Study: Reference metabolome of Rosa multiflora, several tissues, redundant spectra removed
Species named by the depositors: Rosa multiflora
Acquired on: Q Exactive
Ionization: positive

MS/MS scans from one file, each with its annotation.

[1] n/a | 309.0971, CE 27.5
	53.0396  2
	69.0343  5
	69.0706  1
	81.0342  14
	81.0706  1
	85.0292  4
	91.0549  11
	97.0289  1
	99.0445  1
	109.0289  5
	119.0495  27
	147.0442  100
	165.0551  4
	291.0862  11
Ion formula C15H17O7+; adduct and structure open. Likely class: Cinnamic acids and derivatives.
Annotated peaks: m/z 69.0343 C4H5O+; m/z 81.0342 C5H5O+; m/z 85.0292 C4H5O2+; m/z 91.0549 C7H7+; m/z 109.0289 C6H5O2+; m/z 119.0495 C8H7O+; m/z 147.0442 C9H7O2+; m/z 291.0862 C15H15O6+ (H2O lost)

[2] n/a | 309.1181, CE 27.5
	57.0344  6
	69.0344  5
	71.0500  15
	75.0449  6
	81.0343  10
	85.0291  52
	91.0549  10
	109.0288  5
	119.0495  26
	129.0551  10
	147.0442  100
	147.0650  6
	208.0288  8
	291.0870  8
Ion formula C12H21O9+; adduct and structure open.
Annotated peaks: m/z 57.0344 C3H5O+; m/z 69.0344 C4H5O+; m/z 71.0500 C4H7O+; m/z 75.0449 C3H7O2+; m/z 81.0343 C5H5O+; m/z 85.0291 C4H5O2+; m/z 91.0549 C7H7+; m/z 109.0288 C6H5O2+; m/z 119.0495 C8H7O+; m/z 129.0551 C6H9O3+; m/z 147.0442 C9H7O2+; m/z 147.0650 C6H11O4+

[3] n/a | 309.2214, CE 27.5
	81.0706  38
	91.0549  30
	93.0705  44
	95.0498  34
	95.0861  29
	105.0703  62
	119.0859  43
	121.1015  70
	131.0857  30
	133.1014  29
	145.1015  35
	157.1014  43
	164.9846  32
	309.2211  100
Formula only (level 4): ion C22H29O+; adduct uncertain.
Annotated peaks: m/z 81.0706 C6H9+; m/z 91.0549 C7H7+; m/z 93.0705 C7H9+; m/z 95.0498 C6H7O+; m/z 95.0861 C7H11+; m/z 105.0703 C8H9+; m/z 119.0859 C9H11+; m/z 121.1015 C9H13+; m/z 131.0857 C10H11+; m/z 133.1014 C10H13+; m/z 145.1015 C11H13+; m/z 157.1014 C12H13+; m/z 309.2211 precursor

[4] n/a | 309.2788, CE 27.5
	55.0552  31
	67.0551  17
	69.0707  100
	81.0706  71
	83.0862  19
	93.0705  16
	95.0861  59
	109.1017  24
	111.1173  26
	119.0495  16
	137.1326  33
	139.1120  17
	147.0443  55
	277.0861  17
Ion formula C20H37O2+; adduct and structure open.
Annotated peaks: m/z 55.0552 C4H7+; m/z 67.0551 C5H7+; m/z 69.0707 C5H9+; m/z 81.0706 C6H9+; m/z 83.0862 C6H11+; m/z 93.0705 C7H9+; m/z 95.0861 C7H11+; m/z 109.1017 C8H13+; m/z 111.1173 C8H15+; m/z 137.1326 C10H17+; m/z 139.1120 C9H15O+

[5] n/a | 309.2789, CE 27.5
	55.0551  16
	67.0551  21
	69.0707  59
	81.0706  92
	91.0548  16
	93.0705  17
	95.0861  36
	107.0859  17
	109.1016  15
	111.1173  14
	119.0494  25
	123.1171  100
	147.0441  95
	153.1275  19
Ion formula C20H37O2+; adduct and structure open.
Annotated peaks: m/z 55.0551 C4H7+; m/z 67.0551 C5H7+; m/z 69.0707 C5H9+; m/z 81.0706 C6H9+; m/z 91.0548 C7H7+; m/z 93.0705 C7H9+; m/z 95.0861 C7H11+; m/z 107.0859 C8H11+; m/z 109.1016 C8H13+; m/z 111.1173 C8H15+; m/z 123.1171 C9H15+; m/z 153.1275 C10H17O+

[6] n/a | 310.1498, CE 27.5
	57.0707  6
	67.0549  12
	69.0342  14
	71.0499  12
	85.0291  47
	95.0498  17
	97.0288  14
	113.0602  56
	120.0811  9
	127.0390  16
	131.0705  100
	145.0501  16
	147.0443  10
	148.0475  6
C12H24NO8+; most likely C12H20O8 as [M+NH4]+. No structure assigned.
Annotated peaks: m/z 57.0707 C4H9+; m/z 67.0549 C5H7+; m/z 69.0342 C4H5O+; m/z 71.0499 C4H7O+; m/z 85.0291 C4H5O2+; m/z 95.0498 C6H7O+; m/z 97.0288 C5H5O2+; m/z 113.0602 C6H9O2+; m/z 127.0390 C6H7O3+; m/z 131.0705 C6H11O3+; m/z 145.0501 C6H9O4+; m/z 147.0443 C9H7O2+

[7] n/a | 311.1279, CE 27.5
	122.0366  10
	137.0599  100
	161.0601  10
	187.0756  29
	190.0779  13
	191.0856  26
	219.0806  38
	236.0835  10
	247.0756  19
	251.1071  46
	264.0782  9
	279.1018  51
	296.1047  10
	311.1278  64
Ion formula C19H19O4+; adduct and structure open.
Annotated peaks: m/z 122.0366 C7H6O2+•; m/z 137.0599 C8H9O2+; m/z 161.0601 C10H9O2+; m/z 187.0756 C12H11O2+; m/z 190.0779 C15H10+•; m/z 191.0856 C15H11+; m/z 219.0806 C16H11O+ (C3H8O3 lost); m/z 236.0835 C16H12O2+•; m/z 247.0756 C17H11O2+ (C2H8O2 lost); m/z 251.1071 C17H15O2+ (C2H4O2 lost); m/z 279.1018 C18H15O3+ (CH4O lost); m/z 311.1278 precursor

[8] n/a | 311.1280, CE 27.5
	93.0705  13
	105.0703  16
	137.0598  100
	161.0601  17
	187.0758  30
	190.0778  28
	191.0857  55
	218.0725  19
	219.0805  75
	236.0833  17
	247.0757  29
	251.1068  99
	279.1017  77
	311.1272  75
Ion formula C19H19O4+; adduct and structure open.
Annotated peaks: m/z 93.0705 C7H9+; m/z 105.0703 C8H9+; m/z 137.0598 C8H9O2+; m/z 161.0601 C10H9O2+; m/z 187.0758 C12H11O2+; m/z 190.0778 C15H10+•; m/z 191.0857 C15H11+; m/z 218.0725 C16H10O+•; m/z 219.0805 C16H11O+ (C3H8O3 lost); m/z 236.0833 C16H12O2+•; m/z 247.0757 C17H11O2+ (C2H8O2 lost); m/z 251.1068 C17H15O2+ (C2H4O2 lost); m/z 279.1017 C18H15O3+ (CH4O lost); m/z 311.1272 precursor

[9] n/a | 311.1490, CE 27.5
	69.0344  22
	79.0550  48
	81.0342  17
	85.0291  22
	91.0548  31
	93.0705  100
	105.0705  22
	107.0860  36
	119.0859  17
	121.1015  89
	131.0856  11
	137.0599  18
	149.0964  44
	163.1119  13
Ion formula C16H23O6+; adduct and structure open.
Annotated peaks: m/z 69.0344 C4H5O+; m/z 79.0550 C6H7+; m/z 81.0342 C5H5O+; m/z 85.0291 C4H5O2+; m/z 91.0548 C7H7+; m/z 93.0705 C7H9+; m/z 105.0705 C8H9+; m/z 107.0860 C8H11+; m/z 119.0859 C9H11+; m/z 121.1015 C9H13+; m/z 131.0856 C10H11+; m/z 137.0599 C8H9O2+; m/z 149.0964 C10H13O+; m/z 163.1119 C11H15O+

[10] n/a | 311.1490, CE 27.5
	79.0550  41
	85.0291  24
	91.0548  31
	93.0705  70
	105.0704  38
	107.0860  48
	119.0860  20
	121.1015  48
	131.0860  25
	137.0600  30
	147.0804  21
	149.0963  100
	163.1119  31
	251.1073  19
Ion formula C16H23O6+; adduct and structure open.
Annotated peaks: m/z 79.0550 C6H7+; m/z 85.0291 C4H5O2+; m/z 91.0548 C7H7+; m/z 93.0705 C7H9+; m/z 105.0704 C8H9+; m/z 107.0860 C8H11+; m/z 119.0860 C9H11+; m/z 121.1015 C9H13+; m/z 131.0860 C10H11+; m/z 137.0600 C8H9O2+; m/z 147.0804 C10H11O+; m/z 149.0963 C10H13O+; m/z 163.1119 C11H15O+

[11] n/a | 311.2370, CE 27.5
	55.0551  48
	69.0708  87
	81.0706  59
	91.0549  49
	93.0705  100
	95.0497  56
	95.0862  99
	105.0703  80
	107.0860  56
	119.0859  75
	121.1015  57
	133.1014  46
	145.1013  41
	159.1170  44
Ion formula C22H31O+; adduct and structure open.
Structure candidates, most likely first: 0.07 Desogestrel, C#CC1(O)CCC2C3CCC4=CCCCC4C3C(=C)CC21CC as [M+H]+; 0.07 CC(C=CC=C(C)C1=CC2=C(C)CCCC2(C)CCC1)=CC=O as [M+H]+; 0.06 CC(C=CC=C(C)C1=CC2=C(CCC1)CCCC2(C)C)=CC=O as [M+H]+; 0.04 CC12Cc3cocc3CC1CCC1C2CCC2(C)C1CCC2(C)O as [M+H-H2O]+; 0.76 none of these
Annotated peaks: m/z 55.0551 C4H7+; m/z 69.0708 C5H9+; m/z 81.0706 C6H9+; m/z 91.0549 C7H7+; m/z 93.0705 C7H9+; m/z 95.0497 C6H7O+; m/z 95.0862 C7H11+; m/z 105.0703 C8H9+; m/z 107.0860 C8H11+; m/z 119.0859 C9H11+; m/z 121.1015 C9H13+; m/z 133.1014 C10H13+; m/z 145.1013 C11H13+; m/z 159.1170 C12H15+

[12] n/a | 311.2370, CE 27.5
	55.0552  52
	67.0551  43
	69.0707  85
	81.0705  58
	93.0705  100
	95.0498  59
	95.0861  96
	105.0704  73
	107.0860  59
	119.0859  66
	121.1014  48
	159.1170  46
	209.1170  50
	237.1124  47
Ion formula C22H31O+; adduct and structure open.
Structure candidates, most likely first: 0.07 Desogestrel, C#CC1(O)CCC2C3CCC4=CCCCC4C3C(=C)CC21CC as [M+H]+; 0.07 CC(C=CC=C(C)C1=CC2=C(C)CCCC2(C)CCC1)=CC=O as [M+H]+; 0.06 CC(C=CC=C(C)C1=CC2=C(CCC1)CCCC2(C)C)=CC=O as [M+H]+; 0.04 CC12Cc3cocc3CC1CCC1C2CCC2(C)C1CCC2(C)O as [M+H-H2O]+; 0.76 none of these
Annotated peaks: m/z 55.0552 C4H7+; m/z 67.0551 C5H7+; m/z 69.0707 C5H9+; m/z 81.0705 C6H9+; m/z 93.0705 C7H9+; m/z 95.0498 C6H7O+; m/z 95.0861 C7H11+; m/z 105.0704 C8H9+; m/z 107.0860 C8H11+; m/z 119.0859 C9H11+; m/z 121.1014 C9H13+; m/z 159.1170 C12H15+

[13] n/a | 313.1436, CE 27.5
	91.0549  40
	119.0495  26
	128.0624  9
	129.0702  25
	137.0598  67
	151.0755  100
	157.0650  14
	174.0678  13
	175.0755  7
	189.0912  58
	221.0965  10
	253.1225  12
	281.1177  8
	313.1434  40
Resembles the [M+H-H2O]+ spectrum of 1-(4-hydroxy-3-methoxyphenyl)-6-methoxy-2,3-dimethyl-3,4-dihydro-1H-naphthalene-2,7-diol (COc1cc(C2c3cc(O)c(OC)cc3CC(C)C2(C)O)ccc1O, m/z 327.1591); the precursor differs by -CH2. Ion formula C19H21O4+. The scaffold is a hypothesis.
Annotated peaks: m/z 91.0549 C7H7+; m/z 119.0495 C8H7O+; m/z 129.0702 C10H9+; m/z 137.0598 C8H9O2+; m/z 151.0755 C9H11O2+; m/z 157.0650 C11H9O+; m/z 174.0678 C11H10O2+•; m/z 175.0755 C11H11O2+; m/z 189.0912 C12H13O2+; m/z 313.1434 precursor

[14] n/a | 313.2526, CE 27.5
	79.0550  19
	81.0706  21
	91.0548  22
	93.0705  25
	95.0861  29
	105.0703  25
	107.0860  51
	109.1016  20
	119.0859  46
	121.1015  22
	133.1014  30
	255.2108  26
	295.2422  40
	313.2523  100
Ion formula C22H33O+; adduct and structure open.
Structure candidates, most likely first: 0.11 CC(C=O)C1CCC2C3=CC=C4CCCCC4(C)C3CCC21C as [M+H]+; 0.08 CC(C=O)C1CCC2C3CC=C4CC(O)CCC4(C)C3CCC12C as [M+H-H2O]+; 0.04 CC(=O)C1CCC2C3=CC=C4CC(C)CCC4(C)C3CCC12C as [M+H]+; 0.04 CC(=O)C1C(C)CC2C3CCC4CC=CCC4(C)C3=CCC21C as [M+H]+; 0.73 none of these
Annotated peaks: m/z 79.0550 C6H7+; m/z 81.0706 C6H9+; m/z 91.0548 C7H7+; m/z 93.0705 C7H9+; m/z 95.0861 C7H11+; m/z 105.0703 C8H9+; m/z 107.0860 C8H11+; m/z 109.1016 C8H13+; m/z 119.0859 C9H11+; m/z 121.1015 C9H13+; m/z 133.1014 C10H13+; m/z 255.2108 C19H27+ (C3H6O lost); m/z 295.2422 C22H31+ (H2O lost); m/z 313.2523 precursor

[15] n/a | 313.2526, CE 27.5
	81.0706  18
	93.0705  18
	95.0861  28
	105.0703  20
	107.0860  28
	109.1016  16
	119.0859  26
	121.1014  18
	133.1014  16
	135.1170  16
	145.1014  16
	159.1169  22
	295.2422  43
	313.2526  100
Ion formula C22H33O+; adduct and structure open.
Annotated peaks: m/z 81.0706 C6H9+; m/z 93.0705 C7H9+; m/z 95.0861 C7H11+; m/z 105.0703 C8H9+; m/z 107.0860 C8H11+; m/z 109.1016 C8H13+; m/z 119.0859 C9H11+; m/z 121.1014 C9H13+; m/z 133.1014 C10H13+; m/z 135.1170 C10H15+; m/z 145.1014 C11H13+; m/z 159.1169 C12H15+; m/z 295.2422 C22H31+ (H2O lost); m/z 313.2526 precursor

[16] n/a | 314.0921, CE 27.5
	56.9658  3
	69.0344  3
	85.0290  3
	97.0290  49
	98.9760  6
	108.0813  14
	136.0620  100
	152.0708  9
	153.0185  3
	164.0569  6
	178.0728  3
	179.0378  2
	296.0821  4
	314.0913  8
Formula C11H15N5O4S, ion [M+H]+. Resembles 5'-Deoxy-5'-(methylsulfinyl)adenosine (CS(=O)CC1OC(n2cnc3c(N)ncnc32)C(O)C1O) but not peak for peak; possibly an isomer. Compound class: Nucleosides, nucleotides, and analogues > 5'-deoxyribonucleosides.
Annotated peaks: m/z 69.0344 C4H5O+; m/z 97.0290 C5H5O2+; m/z 136.0620 C5H6N5+; m/z 152.0708 C8H10NO2+; m/z 164.0569 C6H6N5O+; m/z 178.0728 C7H8N5O+; m/z 314.0913 precursor

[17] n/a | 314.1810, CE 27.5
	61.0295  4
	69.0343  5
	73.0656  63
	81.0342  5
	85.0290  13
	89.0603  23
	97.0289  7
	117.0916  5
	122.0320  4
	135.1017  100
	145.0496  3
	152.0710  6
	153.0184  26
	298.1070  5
C12H28NO8+; most likely C12H24O8 as [M+NH4]+. No structure assigned. Likely class: Organooxygen compounds.
Structure candidates for C12H24O8 [M+NH4]+, most likely first: 0.18 CCOCCOCCOC1OC(CO)C(O)C(O)C1O (in silico); 0.82 none of these
Annotated peaks: m/z 69.0343 C4H5O+; m/z 73.0656 C4H9O+; m/z 81.0342 C5H5O+; m/z 85.0290 C4H5O2+; m/z 89.0603 C4H9O2+; m/z 97.0289 C5H5O2+; m/z 117.0916 C6H13O2+; m/z 135.1017 C6H15O3+; m/z 152.0710 C8H10NO2+; m/z 153.0184 C7H5O4+

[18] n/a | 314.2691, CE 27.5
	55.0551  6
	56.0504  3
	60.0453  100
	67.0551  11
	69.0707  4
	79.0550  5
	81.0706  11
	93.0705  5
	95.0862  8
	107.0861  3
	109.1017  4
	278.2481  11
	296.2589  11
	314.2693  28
Ion formula C18H36NO3+; adduct and structure open.
Structure candidates for C18H35NO3 [M+H]+, most likely first: 0.06 12-[5-hydroxy-6-(hydroxymethyl)piperidin-2-yl]dodecan-2-one, CC(=O)CCCCCCCCCCC1CCC(O)C(CO)N1; 0.05 Prosopinine, CCC(=O)CCCCCCCCCC1CCC(O)C(CO)N1; 0.04 12-[5-hydroxy-6-(hydroxymethyl)piperidin-2-yl]dodecan-6-one, CCCCCC(=O)CCCCCCC1CCC(O)C(CO)N1; 0.85 none of these
Annotated peaks: m/z 55.0551 C4H7+; m/z 60.0453 C2H6NO+; m/z 67.0551 C5H7+; m/z 69.0707 C5H9+; m/z 79.0550 C6H7+; m/z 81.0706 C6H9+; m/z 93.0705 C7H9+; m/z 95.0862 C7H11+; m/z 278.2481 C18H32NO+ (2 H2O lost); m/z 296.2589 C18H34NO2+ (H2O lost); m/z 314.2693 precursor

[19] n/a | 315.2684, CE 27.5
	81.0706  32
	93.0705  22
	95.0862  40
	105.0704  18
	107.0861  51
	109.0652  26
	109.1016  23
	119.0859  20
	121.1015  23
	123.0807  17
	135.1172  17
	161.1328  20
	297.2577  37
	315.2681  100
Ion formula C22H35O+; adduct and structure open.
Structure candidates, most likely first: 0.22 Ganaxolone, CC(=O)C1CCC2C3CCC4CC(C)(O)CCC4(C)C3CCC12C as [M+H-H2O]+; 0.19 CC(=O)C1CCC2C3CC=C4CC(C)CCC4(C)C3CCC12C as [M+H]+; 0.07 CC(=O)C1CCC2C1(C)CCC1C3(C)CCC(O)CC3CCC12C as [M+H-H2O]+; 0.07 CC=C1CCC2C3CCC4CC(C)(O)CCC4(C)C3CC(O)C12C as [M+H-H2O]+; 0.07 CC(CO)C1CCC2C3CC=C4CC(O)CCC4(C)C3CCC12C as [M+H-H2O]+; 0.38 none of these
Annotated peaks: m/z 81.0706 C6H9+; m/z 93.0705 C7H9+; m/z 95.0862 C7H11+; m/z 105.0704 C8H9+; m/z 107.0861 C8H11+; m/z 109.0652 C7H9O+; m/z 109.1016 C8H13+; m/z 119.0859 C9H11+; m/z 121.1015 C9H13+; m/z 123.0807 C8H11O+; m/z 135.1172 C10H15+; m/z 161.1328 C12H17+; m/z 297.2577 C22H33+ (H2O lost); m/z 315.2681 precursor

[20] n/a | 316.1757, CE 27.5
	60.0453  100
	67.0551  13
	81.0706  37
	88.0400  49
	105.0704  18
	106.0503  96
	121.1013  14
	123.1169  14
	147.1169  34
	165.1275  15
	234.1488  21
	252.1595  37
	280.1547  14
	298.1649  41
C15H26NO6+; most likely C15H25NO6 as [M+H]+. No structure assigned.
Annotated peaks: m/z 60.0453 C2H6NO+; m/z 67.0551 C5H7+; m/z 81.0706 C6H9+; m/z 88.0400 C3H6NO2+; m/z 105.0704 C8H9+; m/z 106.0503 C3H8NO3+; m/z 121.1013 C9H13+; m/z 123.1169 C9H15+; m/z 147.1169 C11H15+; m/z 165.1275 C11H17O+; m/z 234.1488 C14H20NO2+ (CH6O4 lost); m/z 252.1595 C14H22NO3+ (CH2O2 + H2O lost); m/z 280.1547 C15H22NO4+ (2 H2O lost); m/z 298.1649 C15H24NO5+ (H2O lost)

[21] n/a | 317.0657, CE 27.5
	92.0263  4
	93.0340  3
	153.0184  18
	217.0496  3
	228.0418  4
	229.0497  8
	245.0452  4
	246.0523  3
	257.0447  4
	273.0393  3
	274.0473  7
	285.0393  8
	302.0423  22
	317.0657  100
Ion formula C16H13O7+; adduct and structure open. Likely class: Flavonoids.
Annotated peaks: m/z 92.0263 C6H4O+•; m/z 93.0340 C6H5O+; m/z 153.0184 C7H5O4+; m/z 217.0496 C12H9O4+; m/z 228.0418 C13H8O4+•; m/z 229.0497 C13H9O4+ (C3H4O3 lost); m/z 245.0452 C13H9O5+ (C3H4O2 lost); m/z 246.0523 C13H10O5+•; m/z 257.0447 C14H9O5+ (C2H4O2 lost); m/z 273.0393 C14H9O6+ (C2H4O lost); m/z 274.0473 C14H10O6+•; m/z 285.0393 C15H9O6+ (CH4O lost); m/z 302.0423 C15H10O7+•; m/z 317.0657 precursor

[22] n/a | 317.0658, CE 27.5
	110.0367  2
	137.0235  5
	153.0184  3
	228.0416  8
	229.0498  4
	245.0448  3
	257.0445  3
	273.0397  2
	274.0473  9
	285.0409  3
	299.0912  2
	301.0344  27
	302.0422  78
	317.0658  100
Level 2: 3-O-methylquercetin | C16H12O7 | [M+H]+ | c1c(-c2oc3cc(O)cc(O)c3c(=O)c2OC)ccc(O)c1O. Compound class: Flavonoids.
Annotated peaks: m/z 137.0235 C7H5O3+; m/z 153.0184 C7H5O4+; m/z 229.0498 C13H9O4+ (C3H4O3 lost); m/z 245.0448 C13H9O5+ (C3H4O2 lost); m/z 257.0445 C14H9O5+ (C2H4O2 lost); m/z 273.0397 C14H9O6+ (C2H4O lost); m/z 274.0473 C14H10O6+•; m/z 301.0344 C15H9O7+ (CH4 lost); m/z 302.0422 C15H10O7+•; m/z 317.0658 precursor

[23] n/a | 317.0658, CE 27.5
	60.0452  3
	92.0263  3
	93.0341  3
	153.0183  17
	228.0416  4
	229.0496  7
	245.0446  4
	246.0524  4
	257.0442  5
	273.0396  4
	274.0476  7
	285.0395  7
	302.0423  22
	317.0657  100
Ion formula C16H13O7+; adduct and structure open. Likely class: Flavonoids.
Annotated peaks: m/z 92.0263 C6H4O+•; m/z 93.0341 C6H5O+; m/z 153.0183 C7H5O4+; m/z 228.0416 C13H8O4+•; m/z 229.0496 C13H9O4+ (C3H4O3 lost); m/z 245.0446 C13H9O5+ (C3H4O2 lost); m/z 246.0524 C13H10O5+•; m/z 257.0442 C14H9O5+ (C2H4O2 lost); m/z 273.0396 C14H9O6+ (C2H4O lost); m/z 274.0476 C14H10O6+•; m/z 285.0395 C15H9O6+ (CH4O lost); m/z 302.0423 C15H10O7+•; m/z 317.0657 precursor

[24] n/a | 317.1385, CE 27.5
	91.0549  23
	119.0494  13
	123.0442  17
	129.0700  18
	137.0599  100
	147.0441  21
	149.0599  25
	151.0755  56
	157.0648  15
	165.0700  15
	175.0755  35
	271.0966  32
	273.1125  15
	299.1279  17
C18H21O5+; most likely C18H20O5 as [M+H]+. No structure assigned.
Annotated peaks: m/z 91.0549 C7H7+; m/z 119.0494 C8H7O+; m/z 123.0442 C7H7O2+; m/z 129.0700 C10H9+; m/z 137.0599 C8H9O2+; m/z 147.0441 C9H7O2+; m/z 149.0599 C9H9O2+; m/z 151.0755 C9H11O2+; m/z 157.0648 C11H9O+; m/z 165.0700 C13H9+; m/z 175.0755 C11H11O2+; m/z 271.0966 C16H15O4+ (C2H6O lost); m/z 273.1125 C16H17O4+ (C2H4O lost); m/z 299.1279 C18H19O4+ (H2O lost)

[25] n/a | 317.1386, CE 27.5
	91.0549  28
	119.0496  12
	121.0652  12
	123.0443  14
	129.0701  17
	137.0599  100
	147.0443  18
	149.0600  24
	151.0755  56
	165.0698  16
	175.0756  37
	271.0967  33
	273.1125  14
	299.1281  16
C18H21O5+; most likely C18H20O5 as [M+H]+. No structure assigned.
Annotated peaks: m/z 91.0549 C7H7+; m/z 119.0496 C8H7O+; m/z 121.0652 C8H9O+; m/z 123.0443 C7H7O2+; m/z 129.0701 C10H9+; m/z 137.0599 C8H9O2+; m/z 147.0443 C9H7O2+; m/z 149.0600 C9H9O2+; m/z 151.0755 C9H11O2+; m/z 165.0698 C13H9+; m/z 175.0756 C11H11O2+; m/z 271.0967 C16H15O4+ (C2H6O lost); m/z 273.1125 C16H17O4+ (C2H4O lost); m/z 299.1281 C18H19O4+ (H2O lost)

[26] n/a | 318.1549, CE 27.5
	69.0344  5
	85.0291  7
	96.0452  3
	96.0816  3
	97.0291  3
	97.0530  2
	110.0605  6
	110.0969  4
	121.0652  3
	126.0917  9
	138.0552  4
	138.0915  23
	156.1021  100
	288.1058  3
C14H24NO7+; most likely C14H23NO7 as [M+H]+. No structure assigned.
Annotated peaks: m/z 69.0344 C4H5O+; m/z 85.0291 C4H5O2+; m/z 110.0605 C6H8NO+; m/z 110.0969 C7H12N+; m/z 126.0917 C7H12NO+; m/z 138.0552 C7H8NO2+; m/z 138.0915 C8H12NO+; m/z 156.1021 C8H14NO2+

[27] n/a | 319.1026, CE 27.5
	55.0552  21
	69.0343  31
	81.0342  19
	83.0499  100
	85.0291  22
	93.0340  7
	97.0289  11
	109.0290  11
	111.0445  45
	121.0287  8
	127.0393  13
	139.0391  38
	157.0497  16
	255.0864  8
Ion formula C13H19O9+; adduct and structure open.
Annotated peaks: m/z 55.0552 C4H7+; m/z 69.0343 C4H5O+; m/z 81.0342 C5H5O+; m/z 83.0499 C5H7O+; m/z 85.0291 C4H5O2+; m/z 93.0340 C6H5O+; m/z 97.0289 C5H5O2+; m/z 109.0290 C6H5O2+; m/z 111.0445 C6H7O2+; m/z 121.0287 C7H5O2+; m/z 127.0393 C6H7O3+; m/z 139.0391 C7H7O3+; m/z 157.0497 C7H9O4+; m/z 255.0864 C12H15O6+ (CH2O2 + H2O lost)

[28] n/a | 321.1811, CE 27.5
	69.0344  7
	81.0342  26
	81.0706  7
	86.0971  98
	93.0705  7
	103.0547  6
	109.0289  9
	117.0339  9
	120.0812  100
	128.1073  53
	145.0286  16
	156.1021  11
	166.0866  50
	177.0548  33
C17H25N2O4+; most likely C17H24N2O4 as [M+H]+. No structure assigned. Likely class: Carboxylic acids and derivatives.
Structure candidates for C17H24N2O4 [M+H]+, most likely first: 0.11 CCC(C)C(NC(C)=O)C(=O)NC(Cc1ccccc1)C(=O)O (in silico); 0.06 CC(=O)NC(CC(C)C)C(=O)NC(Cc1ccccc1)C(=O)O; 0.83 none of these
Annotated peaks: m/z 69.0344 C4H5O+; m/z 81.0342 C5H5O+; m/z 81.0706 C6H9+; m/z 86.0971 C5H12N+; m/z 93.0705 C7H9+; m/z 103.0547 C8H7+; m/z 109.0289 C6H5O2+; m/z 117.0339 C8H5O+; m/z 120.0812 C8H10N+; m/z 128.1073 C7H14NO+; m/z 145.0286 C9H5O2+; m/z 156.1021 C8H14NO2+; m/z 166.0866 C9H12NO2+; m/z 177.0548 C10H9O3+

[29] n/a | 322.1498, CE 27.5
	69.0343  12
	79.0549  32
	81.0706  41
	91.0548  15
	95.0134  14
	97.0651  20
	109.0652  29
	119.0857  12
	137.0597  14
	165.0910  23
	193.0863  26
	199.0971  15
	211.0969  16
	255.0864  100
C13H24NO8+; most likely C13H20O8 as [M+NH4]+. No structure assigned.
Annotated peaks: m/z 69.0343 C4H5O+; m/z 79.0549 C6H7+; m/z 81.0706 C6H9+; m/z 91.0548 C7H7+; m/z 95.0134 C5H3O2+; m/z 97.0651 C6H9O+; m/z 109.0652 C7H9O+; m/z 119.0857 C9H11+; m/z 137.0597 C8H9O2+; m/z 165.0910 C10H13O2+; m/z 193.0863 C11H13O3+; m/z 199.0971 C10H15O4+; m/z 211.0969 C11H15O4+; m/z 255.0864 C12H15O6+ (CH9NO2 lost)

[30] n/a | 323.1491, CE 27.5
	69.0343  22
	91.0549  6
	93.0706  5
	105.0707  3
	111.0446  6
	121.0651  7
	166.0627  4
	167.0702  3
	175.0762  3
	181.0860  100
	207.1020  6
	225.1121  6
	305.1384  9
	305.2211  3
C17H23O6+; most likely C17H22O6 as [M+H]+. No structure assigned.
Annotated peaks: m/z 69.0343 C4H5O+; m/z 91.0549 C7H7+; m/z 93.0706 C7H9+; m/z 111.0446 C6H7O2+; m/z 121.0651 C8H9O+; m/z 181.0860 C10H13O3+; m/z 207.1020 C12H15O3+; m/z 225.1121 C12H17O4+ (C5H6O2 lost); m/z 305.1384 C17H21O5+ (H2O lost)
